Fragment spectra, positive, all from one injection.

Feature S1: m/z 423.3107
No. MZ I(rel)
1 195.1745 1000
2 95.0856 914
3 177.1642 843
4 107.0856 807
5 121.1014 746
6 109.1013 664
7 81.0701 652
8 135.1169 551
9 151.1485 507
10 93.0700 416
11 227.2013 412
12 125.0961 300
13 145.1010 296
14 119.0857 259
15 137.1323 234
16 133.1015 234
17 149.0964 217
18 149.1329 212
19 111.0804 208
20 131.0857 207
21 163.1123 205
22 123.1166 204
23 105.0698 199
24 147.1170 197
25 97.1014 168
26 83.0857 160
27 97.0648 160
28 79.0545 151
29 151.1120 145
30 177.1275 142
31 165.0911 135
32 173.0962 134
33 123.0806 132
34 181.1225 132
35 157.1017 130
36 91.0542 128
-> Composition C25H43O5+; not identified further. (p = 0.99). Elutes at 10.6 min.
Assigned peaks: 79.0545: C6H7+ | 81.0701: C6H9+ | 83.0857: C6H11+ | 91.0542: C7H7+ | 93.0700: C7H9+ | 95.0856: C7H11+ | 97.0648: C6H9O+ | 97.1014: C7H13+ | 105.0698: C8H9+ | 107.0856: C8H11+ | 109.1013: C8H13+ | 111.0804: C7H11O+ | 119.0857: C9H11+ | 123.0806: C8H11O+ | 123.1166: C9H15+ | 125.0961: C8H13O+ | 135.1169: C10H15+ | 137.1323: C10H17+ | 147.1170: C11H15+ | 149.1329: C11H17+ | 151.1120: C10H15O+ | 151.1485: C11H19+ | 157.1017: C12H13+ | 163.1123: C11H15O+ | 165.0911: C10H13O2+ | 173.0962: C12H13O+ | 177.1275: C12H17O+ | 177.1642: C13H21+ | 181.1225: C11H17O2+ | 195.1745: C13H23O+ | 227.2013: C14H27O2+

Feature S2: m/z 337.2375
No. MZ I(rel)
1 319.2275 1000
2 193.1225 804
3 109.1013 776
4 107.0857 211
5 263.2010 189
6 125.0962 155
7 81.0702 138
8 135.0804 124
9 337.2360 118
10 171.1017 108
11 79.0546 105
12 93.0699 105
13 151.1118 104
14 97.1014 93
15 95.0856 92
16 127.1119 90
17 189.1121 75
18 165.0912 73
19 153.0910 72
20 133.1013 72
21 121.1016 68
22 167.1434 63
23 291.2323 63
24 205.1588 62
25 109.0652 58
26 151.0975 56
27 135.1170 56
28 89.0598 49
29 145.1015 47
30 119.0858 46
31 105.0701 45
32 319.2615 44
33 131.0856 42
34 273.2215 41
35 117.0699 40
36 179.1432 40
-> Composition C20H33O4+; not identified further. (p = 1.00). Elutes at 10.6 min.
Assigned peaks: 79.0546: C6H7+ | 81.0702: C6H9+ | 93.0699: C7H9+ | 95.0856: C7H11+ | 97.1014: C7H13+ | 105.0701: C8H9+ | 107.0857: C8H11+ | 109.0652: C7H9O+ | 109.1013: C8H13+ | 117.0699: C9H9+ | 119.0858: C9H11+ | 125.0962: C8H13O+ | 127.1119: C8H15O+ | 135.0804: C9H11O+ | 135.1170: C10H15+ | 151.0975: C6H15O4+ | 151.1118: C10H15O+ | 153.0910: C9H13O2+ | 165.0912: C10H13O2+ | 167.1434: C11H19O+ | 171.1017: C9H15O3+ | 179.1432: C12H19O+ | 189.1121: C9H17O4+ | 193.1225: C12H17O2+ | 205.1588: C14H21O+ | 263.2010: C17H27O2+ (loss of C3H6O2) | 273.2215: C19H29O+ (loss of CH2O2 + H2O) | 291.2323: C19H31O2+ (loss of CH2O2) | 319.2275: C20H31O3+ (loss of H2O) | 337.2360: precursor

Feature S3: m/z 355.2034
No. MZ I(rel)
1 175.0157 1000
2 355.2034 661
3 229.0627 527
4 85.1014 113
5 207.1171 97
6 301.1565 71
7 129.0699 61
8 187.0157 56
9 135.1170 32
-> Likely formula C19H31O4P ([M+H]+, ion C19H32O4P+). Class: Organic phosphoric acids and derivatives. (p = 0.92). Elutes at 10.6 min.
Assigned peaks: 85.1014: C6H13+ | 129.0699: C10H9+ | 175.0157: C6H8O4P+ | 187.0157: C7H8O4P+ | 207.1171: C16H15+ | 229.0627: C10H14O4P+ | 301.1565: C15H26O4P+ (loss of C4H6) | 355.2034: precursor

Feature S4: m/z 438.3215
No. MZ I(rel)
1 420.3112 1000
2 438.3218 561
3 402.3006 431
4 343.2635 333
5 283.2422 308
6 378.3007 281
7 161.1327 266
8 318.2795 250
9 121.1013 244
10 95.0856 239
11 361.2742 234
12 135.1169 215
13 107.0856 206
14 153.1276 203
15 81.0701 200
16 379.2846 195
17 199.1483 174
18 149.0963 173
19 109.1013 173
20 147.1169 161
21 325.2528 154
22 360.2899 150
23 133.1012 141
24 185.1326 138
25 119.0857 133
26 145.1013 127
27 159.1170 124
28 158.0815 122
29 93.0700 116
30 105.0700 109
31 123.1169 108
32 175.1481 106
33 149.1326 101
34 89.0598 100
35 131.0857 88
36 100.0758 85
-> Composition C25H44NO5+; not identified further. (p = 0.99). Elutes at 10.7 min.
Assigned peaks: 81.0701: C6H9+ | 93.0700: C7H9+ | 95.0856: C7H11+ | 100.0758: C5H10NO+ | 105.0700: C8H9+ | 107.0856: C8H11+ | 109.1013: C8H13+ | 119.0857: C9H11+ | 123.1169: C9H15+ | 135.1169: C10H15+ | 147.1169: C11H15+ | 149.1326: C11H17+ | 153.1276: C10H17O+ | 158.0815: C7H12NO3+ | 159.1170: C12H15+ | 161.1327: C12H17+ | 175.1481: C13H19+ | 185.1326: C14H17+ | 199.1483: C15H19+ | 318.2795: C21H36NO+ | 325.2528: C23H33O+ | 343.2635: C23H35O2+ (loss of C2H9NO3) | 360.2899: C23H38NO2+ (loss of C2H6O3) | 361.2742: C23H37O3+ (loss of C2H7NO2) | 378.3007: C23H40NO3+ (loss of C2H4O2) | 379.2846: C23H39O4+ (loss of C2H5NO) | 402.3006: C25H40NO3+ (loss of 2 H2O) | 420.3112: C25H42NO4+ (loss of H2O) | 438.3218: precursor

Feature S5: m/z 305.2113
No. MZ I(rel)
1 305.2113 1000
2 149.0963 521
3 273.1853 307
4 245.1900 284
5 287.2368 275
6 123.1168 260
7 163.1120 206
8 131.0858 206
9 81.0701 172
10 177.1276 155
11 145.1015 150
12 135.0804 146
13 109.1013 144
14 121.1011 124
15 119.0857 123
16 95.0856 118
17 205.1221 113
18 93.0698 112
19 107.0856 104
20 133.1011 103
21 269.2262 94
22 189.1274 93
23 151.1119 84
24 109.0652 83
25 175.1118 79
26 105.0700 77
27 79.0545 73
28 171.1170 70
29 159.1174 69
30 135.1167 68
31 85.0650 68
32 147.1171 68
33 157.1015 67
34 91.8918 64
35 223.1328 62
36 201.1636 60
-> Composition C19H29O3+; not identified further. (p = 1.00). Elutes at 10.8 min.
Assigned peaks: 79.0545: C6H7+ | 81.0701: C6H9+ | 85.0650: C5H9O+ | 93.0698: C7H9+ | 95.0856: C7H11+ | 105.0700: C8H9+ | 107.0856: C8H11+ | 109.0652: C7H9O+ | 109.1013: C8H13+ | 119.0857: C9H11+ | 123.1168: C9H15+ | 135.0804: C9H11O+ | 135.1167: C10H15+ | 147.1171: C11H15+ | 151.1119: C10H15O+ | 157.1015: C12H13+ | 159.1174: C12H15+ | 163.1120: C11H15O+ | 171.1170: C13H15+ | 175.1118: C12H15O+ | 177.1276: C12H17O+ | 189.1274: C13H17O+ | 201.1636: C15H21+ | 205.1221: C13H17O2+ | 223.1328: C13H19O3+ (loss of C6H10) | 245.1900: C17H25O+ (loss of C2H4O2) | 273.1853: C18H25O2+ (loss of CH4O) | 305.2113: precursor

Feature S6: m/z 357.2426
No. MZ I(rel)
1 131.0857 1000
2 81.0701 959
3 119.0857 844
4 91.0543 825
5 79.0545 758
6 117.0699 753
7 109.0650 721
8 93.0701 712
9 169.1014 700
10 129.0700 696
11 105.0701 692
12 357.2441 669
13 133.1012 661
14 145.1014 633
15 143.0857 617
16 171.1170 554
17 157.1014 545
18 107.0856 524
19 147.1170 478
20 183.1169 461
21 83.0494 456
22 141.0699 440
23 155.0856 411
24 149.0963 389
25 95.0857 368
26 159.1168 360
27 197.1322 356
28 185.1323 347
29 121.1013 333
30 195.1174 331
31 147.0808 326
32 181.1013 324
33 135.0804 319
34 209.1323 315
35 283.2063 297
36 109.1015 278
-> Composition C23H33O3+; not identified further. (p = 1.00). Elutes at 10.8 min.
Assigned peaks: 79.0545: C6H7+ | 81.0701: C6H9+ | 83.0494: C5H7O+ | 91.0543: C7H7+ | 93.0701: C7H9+ | 95.0857: C7H11+ | 105.0701: C8H9+ | 107.0856: C8H11+ | 109.0650: C7H9O+ | 109.1015: C8H13+ | 117.0699: C9H9+ | 119.0857: C9H11+ | 129.0700: C10H9+ | 135.0804: C9H11O+ | 141.0699: C11H9+ | 143.0857: C11H11+ | 147.0808: C10H11O+ | 147.1170: C11H15+ | 155.0856: C12H11+ | 157.1014: C12H13+ | 159.1168: C12H15+ | 169.1014: C13H13+ | 171.1170: C13H15+ | 181.1013: C14H13+ | 183.1169: C14H15+ | 185.1323: C14H17+ | 195.1174: C15H15+ | 197.1322: C15H17+ | 209.1323: C16H17+ | 283.2063: C20H27O+ (loss of C3H6O2) | 357.2441: precursor

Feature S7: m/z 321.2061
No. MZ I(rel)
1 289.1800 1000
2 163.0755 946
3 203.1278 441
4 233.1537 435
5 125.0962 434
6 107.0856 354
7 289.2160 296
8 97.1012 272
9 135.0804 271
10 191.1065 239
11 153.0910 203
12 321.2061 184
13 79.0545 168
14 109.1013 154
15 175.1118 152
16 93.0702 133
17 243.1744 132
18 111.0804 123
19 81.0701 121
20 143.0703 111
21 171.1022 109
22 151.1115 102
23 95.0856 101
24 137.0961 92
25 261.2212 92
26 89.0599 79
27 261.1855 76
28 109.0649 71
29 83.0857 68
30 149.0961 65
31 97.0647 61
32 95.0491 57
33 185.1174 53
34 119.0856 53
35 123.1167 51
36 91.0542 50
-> Likely formula C19H28O4 ([M+H]+, ion C19H29O4+). (p = 0.96). Elutes at 10.8 min.
Assigned peaks: 79.0545: C6H7+ | 81.0701: C6H9+ | 83.0857: C6H11+ | 91.0542: C7H7+ | 93.0702: C7H9+ | 95.0491: C6H7O+ | 95.0856: C7H11+ | 97.0647: C6H9O+ | 97.1012: C7H13+ | 107.0856: C8H11+ | 109.0649: C7H9O+ | 109.1013: C8H13+ | 111.0804: C7H11O+ | 119.0856: C9H11+ | 123.1167: C9H15+ | 125.0962: C8H13O+ | 135.0804: C9H11O+ | 137.0961: C9H13O+ | 143.0703: C7H11O3+ | 151.1115: C10H15O+ | 153.0910: C9H13O2+ | 163.0755: C10H11O2+ | 171.1022: C9H15O3+ | 175.1118: C12H15O+ | 185.1174: C10H17O3+ | 191.1065: C12H15O2+ | 203.1278: C10H19O4+ | 233.1537: C15H21O2+ (loss of C4H8O2) | 243.1744: C17H23O+ (loss of C2H6O3) | 261.1855: C17H25O2+ (loss of C2H4O2) | 289.1800: C18H25O3+ (loss of CH4O) | 321.2061: precursor

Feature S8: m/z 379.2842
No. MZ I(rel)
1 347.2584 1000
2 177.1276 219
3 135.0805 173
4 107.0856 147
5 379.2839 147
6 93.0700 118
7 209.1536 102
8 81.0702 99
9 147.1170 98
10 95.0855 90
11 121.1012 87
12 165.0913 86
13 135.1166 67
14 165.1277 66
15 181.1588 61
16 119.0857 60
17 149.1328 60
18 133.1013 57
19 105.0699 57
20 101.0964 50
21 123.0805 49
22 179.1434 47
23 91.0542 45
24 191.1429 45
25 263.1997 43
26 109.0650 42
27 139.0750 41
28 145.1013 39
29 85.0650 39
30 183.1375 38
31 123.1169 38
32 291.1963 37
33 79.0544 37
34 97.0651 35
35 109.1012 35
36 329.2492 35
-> Composition C23H39O4+; not identified further. (p = 0.99). Elutes at 10.8 min.
Assigned peaks: 81.0702: C6H9+ | 91.0542: C7H7+ | 93.0700: C7H9+ | 95.0855: C7H11+ | 101.0964: C6H13O+ | 105.0699: C8H9+ | 107.0856: C8H11+ | 109.0650: C7H9O+ | 119.0857: C9H11+ | 123.0805: C8H11O+ | 135.0805: C9H11O+ | 135.1166: C10H15+ | 139.0750: C8H11O2+ | 147.1170: C11H15+ | 149.1328: C11H17+ | 165.0913: C10H13O2+ | 165.1277: C11H17O+ | 177.1276: C12H17O+ | 179.1434: C12H19O+ | 181.1588: C12H21O+ | 191.1429: C13H19O+ | 209.1536: C13H21O2+ | 347.2584: C22H35O3+ (loss of CH4O) | 379.2839: precursor

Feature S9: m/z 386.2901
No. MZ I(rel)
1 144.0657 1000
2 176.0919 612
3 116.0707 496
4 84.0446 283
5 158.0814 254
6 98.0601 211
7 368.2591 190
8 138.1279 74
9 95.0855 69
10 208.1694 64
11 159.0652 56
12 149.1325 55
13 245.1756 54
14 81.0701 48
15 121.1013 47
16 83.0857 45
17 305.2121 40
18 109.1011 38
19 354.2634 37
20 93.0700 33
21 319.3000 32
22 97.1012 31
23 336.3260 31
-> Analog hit: aminoadipic-acid-C14:0 | CCCCCCCCCCCCCC(=O)NC(CCCC(=O)O)C(=O)O | [M+H]+ | delta +14.0157 | +CH2. Ion C21H40NO5+, neutral C21H39NO5. Probably one more CH2 (methylated form or homolog); the site is not known. The formula is firmer than the structure. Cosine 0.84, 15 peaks. Elutes at 10.8 min.
Assigned peaks: 81.0701: C6H9+ | 83.0857: C6H11+ | 84.0446: C4H6NO+ | 95.0855: C7H11+ | 97.1012: C7H13+ | 98.0601: C5H8NO+ | 109.1011: C8H13+ | 116.0707: C5H10NO2+ | 144.0657: C6H10NO3+ | 158.0814: C7H12NO3+ | 159.0652: C7H11O4+ | 176.0919: C7H14NO4+ | 354.2634: C20H36NO4+ (loss of CH4O)

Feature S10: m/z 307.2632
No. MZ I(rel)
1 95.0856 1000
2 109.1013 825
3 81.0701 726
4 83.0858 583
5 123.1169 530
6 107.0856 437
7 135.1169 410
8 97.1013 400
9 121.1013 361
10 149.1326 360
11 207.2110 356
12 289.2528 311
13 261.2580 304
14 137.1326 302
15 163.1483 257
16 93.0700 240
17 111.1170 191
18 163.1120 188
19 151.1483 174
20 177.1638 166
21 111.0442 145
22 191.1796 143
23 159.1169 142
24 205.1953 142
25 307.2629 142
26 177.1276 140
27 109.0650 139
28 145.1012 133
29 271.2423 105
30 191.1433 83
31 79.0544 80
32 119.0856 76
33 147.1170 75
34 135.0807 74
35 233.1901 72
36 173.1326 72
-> Composition C20H35O2+; not identified further. (p = 1.00). Elutes at 10.9 min.
Assigned peaks: 79.0544: C6H7+ | 81.0701: C6H9+ | 83.0858: C6H11+ | 93.0700: C7H9+ | 95.0856: C7H11+ | 97.1013: C7H13+ | 107.0856: C8H11+ | 109.0650: C7H9O+ | 109.1013: C8H13+ | 111.0442: C6H7O2+ | 111.1170: C8H15+ | 119.0856: C9H11+ | 123.1169: C9H15+ | 135.0807: C9H11O+ | 135.1169: C10H15+ | 137.1326: C10H17+ | 147.1170: C11H15+ | 149.1326: C11H17+ | 151.1483: C11H19+ | 159.1169: C12H15+ | 163.1120: C11H15O+ | 163.1483: C12H19+ | 177.1276: C12H17O+ | 177.1638: C13H21+ | 191.1433: C13H19O+ | 191.1796: C14H23+ | 205.1953: C15H25+ | 207.2110: C15H27+ | 233.1901: C16H25O+ (loss of C4H10O) | 261.2580: C19H33+ (loss of CH2O2) | 271.2423: C20H31+ (loss of 2 H2O) | 289.2528: C20H33O+ (loss of H2O) | 307.2629: precursor

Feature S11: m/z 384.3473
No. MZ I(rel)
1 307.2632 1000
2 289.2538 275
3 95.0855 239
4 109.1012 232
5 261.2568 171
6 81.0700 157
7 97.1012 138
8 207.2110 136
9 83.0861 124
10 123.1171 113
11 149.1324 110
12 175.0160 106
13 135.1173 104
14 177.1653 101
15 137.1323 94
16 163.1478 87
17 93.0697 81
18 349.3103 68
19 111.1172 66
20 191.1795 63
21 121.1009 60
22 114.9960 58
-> Likely formula C23H42O3 ([M+NH4]+, ion C23H46NO3+). (p = 0.98). Elutes at 10.9 min.
Assigned peaks: 81.0700: C6H9+ | 83.0861: C6H11+ | 93.0697: C7H9+ | 95.0855: C7H11+ | 97.1012: C7H13+ | 109.1012: C8H13+ | 111.1172: C8H15+ | 123.1171: C9H15+ | 135.1173: C10H15+ | 137.1323: C10H17+ | 149.1324: C11H17+ | 163.1478: C12H19+ | 191.1795: C14H23+ | 207.2110: C15H27+ | 289.2538: C20H33O+ (loss of C3H13NO2) | 307.2632: C20H35O2+ (loss of C3H11NO) | 349.3103: C23H41O2+ (loss of H2O + NH3)

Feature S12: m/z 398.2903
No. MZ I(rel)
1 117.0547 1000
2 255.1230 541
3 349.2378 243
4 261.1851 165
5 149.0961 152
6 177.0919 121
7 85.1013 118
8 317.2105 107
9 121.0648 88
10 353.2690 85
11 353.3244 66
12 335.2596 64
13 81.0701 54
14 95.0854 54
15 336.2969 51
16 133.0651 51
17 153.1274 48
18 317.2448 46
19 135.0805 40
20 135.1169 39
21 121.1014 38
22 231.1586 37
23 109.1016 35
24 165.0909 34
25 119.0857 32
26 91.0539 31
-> Likely formula C22H36O5 ([M+NH4]+, ion C22H40NO5+). (p = 0.94). Elutes at 10.9 min.
Assigned peaks: 81.0701: C6H9+ | 85.1013: C6H13+ | 95.0854: C7H11+ | 117.0547: C5H9O3+ | 121.0648: C8H9O+ | 133.0651: C9H9O+ | 153.1274: C10H17O+ | 177.0919: C11H13O2+ | 255.1230: C13H19O5+ | 317.2105: C20H29O3+ (loss of C2H11NO2) | 349.2378: C21H33O4+ (loss of CH7NO) | 353.2690: C21H37O4+ (loss of CH3NO)

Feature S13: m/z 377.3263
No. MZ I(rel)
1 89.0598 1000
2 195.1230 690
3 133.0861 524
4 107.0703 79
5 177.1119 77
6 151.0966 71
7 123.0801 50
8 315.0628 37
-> Likely formula C21H44O5 ([M+H]+, ion C21H45O5+). Class: Organooxygen compounds. (p = 0.97). Elutes at 10.9 min.
Chance of each structure for C21H44O5 [M+H]+: 2-[2-[2-(2-tridecoxyethoxy)ethoxy]ethoxy]ethanol, CCCCCCCCCCCCCOCCOCCOCCOCCO, p=0.46 | 2-[2-[2-[2-(11-methyldodecoxy)ethoxy]ethoxy]ethoxy]ethanol, CC(C)CCCCCCCCCCOCCOCCOCCOCCO, p=0.03 | none of these, p=0.51
Assigned peaks: 107.0703: C4H11O3+ | 123.0801: C8H11O+ | 151.0966: C6H15O4+ | 195.1230: C8H19O5+

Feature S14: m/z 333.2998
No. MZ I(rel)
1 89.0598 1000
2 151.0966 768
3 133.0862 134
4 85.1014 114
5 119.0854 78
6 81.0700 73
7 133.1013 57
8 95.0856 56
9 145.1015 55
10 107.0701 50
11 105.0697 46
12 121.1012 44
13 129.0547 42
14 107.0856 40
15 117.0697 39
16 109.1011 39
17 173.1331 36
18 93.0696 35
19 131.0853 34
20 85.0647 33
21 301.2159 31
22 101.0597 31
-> Likely formula C19H40O4 ([M+H]+, ion C19H41O4+). Class: Organooxygen compounds. (p = 0.98). Elutes at 11.0 min.
Chance of each structure for C19H40O4 [M+H]+: 2-[2-(2-tridecoxyethoxy)ethoxy]ethanol, CCCCCCCCCCCCCOCCOCCOCCO, p=0.51 | none of these, p=0.49
Assigned peaks: 81.0700: C6H9+ | 85.1014: C6H13+ | 95.0856: C7H11+ | 105.0697: C8H9+ | 107.0701: C4H11O3+ | 119.0854: C9H11+ | 151.0966: C6H15O4+

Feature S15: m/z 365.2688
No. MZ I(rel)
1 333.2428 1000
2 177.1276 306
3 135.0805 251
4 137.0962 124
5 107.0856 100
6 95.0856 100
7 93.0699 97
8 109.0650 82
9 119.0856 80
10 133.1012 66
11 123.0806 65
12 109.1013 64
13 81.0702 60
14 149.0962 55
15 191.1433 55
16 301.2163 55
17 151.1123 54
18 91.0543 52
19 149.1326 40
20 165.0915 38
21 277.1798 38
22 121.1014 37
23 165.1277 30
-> Composition C22H37O4+; not identified further. (p = 1.00). Elutes at 11.0 min.
Assigned peaks: 81.0702: C6H9+ | 91.0543: C7H7+ | 93.0699: C7H9+ | 95.0856: C7H11+ | 107.0856: C8H11+ | 109.0650: C7H9O+ | 109.1013: C8H13+ | 119.0856: C9H11+ | 123.0806: C8H11O+ | 135.0805: C9H11O+ | 137.0962: C9H13O+ | 151.1123: C10H15O+ | 177.1276: C12H17O+ | 191.1433: C13H19O+ | 301.2163: C20H29O2+ (loss of C2H8O2) | 333.2428: C21H33O3+ (loss of CH4O)

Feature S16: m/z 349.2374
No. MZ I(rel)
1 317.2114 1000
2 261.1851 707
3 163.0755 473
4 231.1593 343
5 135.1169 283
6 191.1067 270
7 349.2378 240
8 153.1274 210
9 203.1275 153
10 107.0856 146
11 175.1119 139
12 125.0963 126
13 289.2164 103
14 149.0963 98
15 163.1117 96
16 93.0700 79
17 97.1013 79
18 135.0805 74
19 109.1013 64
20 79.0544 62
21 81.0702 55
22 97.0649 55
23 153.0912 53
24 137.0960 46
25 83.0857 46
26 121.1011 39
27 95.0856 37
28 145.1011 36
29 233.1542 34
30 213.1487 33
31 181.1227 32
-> Likely formula C21H32O4 ([M+H]+, ion C21H33O4+). (p = 0.90). Elutes at 11.1 min.
Assigned peaks: 79.0544: C6H7+ | 81.0702: C6H9+ | 83.0857: C6H11+ | 93.0700: C7H9+ | 97.0649: C6H9O+ | 97.1013: C7H13+ | 107.0856: C8H11+ | 109.1013: C8H13+ | 125.0963: C8H13O+ | 135.0805: C9H11O+ | 135.1169: C10H15+ | 137.0960: C9H13O+ | 153.0912: C9H13O2+ | 153.1274: C10H17O+ | 163.0755: C10H11O2+ | 163.1117: C11H15O+ | 175.1119: C12H15O+ | 191.1067: C12H15O2+ | 203.1275: C10H19O4+ | 231.1593: C12H23O4+ | 261.1851: C17H25O2+ (loss of C4H8O2) | 289.2164: C19H29O2+ (loss of C2H4O2) | 317.2114: C20H29O3+ (loss of CH4O) | 349.2378: precursor

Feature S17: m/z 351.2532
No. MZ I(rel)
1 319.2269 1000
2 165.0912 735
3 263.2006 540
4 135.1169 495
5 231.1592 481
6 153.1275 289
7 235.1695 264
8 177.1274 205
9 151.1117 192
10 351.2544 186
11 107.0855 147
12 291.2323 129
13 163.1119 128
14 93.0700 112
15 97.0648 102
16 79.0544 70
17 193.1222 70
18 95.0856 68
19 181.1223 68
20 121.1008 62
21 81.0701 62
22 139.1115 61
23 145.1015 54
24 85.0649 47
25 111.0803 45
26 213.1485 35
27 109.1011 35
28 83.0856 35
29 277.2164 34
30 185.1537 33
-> Likely formula C21H34O4 ([M+H]+, ion C21H35O4+). (p = 0.89). Elutes at 11.1 min.
Assigned peaks: 79.0544: C6H7+ | 81.0701: C6H9+ | 85.0649: C5H9O+ | 93.0700: C7H9+ | 95.0856: C7H11+ | 97.0648: C6H9O+ | 107.0855: C8H11+ | 111.0803: C7H11O+ | 135.1169: C10H15+ | 139.1115: C9H15O+ | 151.1117: C10H15O+ | 153.1275: C10H17O+ | 163.1119: C11H15O+ | 165.0912: C10H13O2+ | 177.1274: C12H17O+ | 181.1223: C11H17O2+ | 193.1222: C12H17O2+ | 231.1592: C12H23O4+ | 235.1695: C15H23O2+ | 263.2006: C17H27O2+ (loss of C4H8O2) | 291.2323: C19H31O2+ (loss of C2H4O2) | 319.2269: C20H31O3+ (loss of CH4O) | 351.2544: precursor

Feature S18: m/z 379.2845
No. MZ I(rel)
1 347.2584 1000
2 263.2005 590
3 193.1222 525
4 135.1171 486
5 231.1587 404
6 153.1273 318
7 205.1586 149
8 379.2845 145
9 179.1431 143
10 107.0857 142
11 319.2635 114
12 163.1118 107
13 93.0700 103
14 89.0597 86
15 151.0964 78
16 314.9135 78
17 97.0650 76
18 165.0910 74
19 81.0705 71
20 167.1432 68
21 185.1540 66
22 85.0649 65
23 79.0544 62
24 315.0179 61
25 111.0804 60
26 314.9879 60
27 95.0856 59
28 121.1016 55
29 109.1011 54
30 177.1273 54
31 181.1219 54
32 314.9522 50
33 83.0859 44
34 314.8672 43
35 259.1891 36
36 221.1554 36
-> Composition C23H39O4+; not identified further. (p = 0.96). Elutes at 11.4 min.
Assigned peaks: 79.0544: C6H7+ | 81.0705: C6H9+ | 83.0859: C6H11+ | 85.0649: C5H9O+ | 93.0700: C7H9+ | 95.0856: C7H11+ | 97.0650: C6H9O+ | 107.0857: C8H11+ | 109.1011: C8H13+ | 111.0804: C7H11O+ | 135.1171: C10H15+ | 151.0964: C6H15O4+ | 153.1273: C10H17O+ | 163.1118: C11H15O+ | 165.0910: C10H13O2+ | 167.1432: C11H19O+ | 177.1273: C12H17O+ | 179.1431: C12H19O+ | 181.1219: C11H17O2+ | 185.1540: C11H21O2+ | 193.1222: C12H17O2+ | 205.1586: C14H21O+ | 231.1587: C12H23O4+ | 263.2005: C17H27O2+ | 319.2635: C21H35O2+ (loss of C2H4O2) | 347.2584: C22H35O3+ (loss of CH4O) | 379.2845: precursor

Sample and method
Source given for the study: Ocean Environmental Samples
Mass spectrometer: Q Exactive
Study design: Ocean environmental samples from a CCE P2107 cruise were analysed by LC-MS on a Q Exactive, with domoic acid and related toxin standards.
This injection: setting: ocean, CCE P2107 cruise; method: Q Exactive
Study: 220420 CCEP2107JA EnvMetabOrbi
Tags: Ocean
Repository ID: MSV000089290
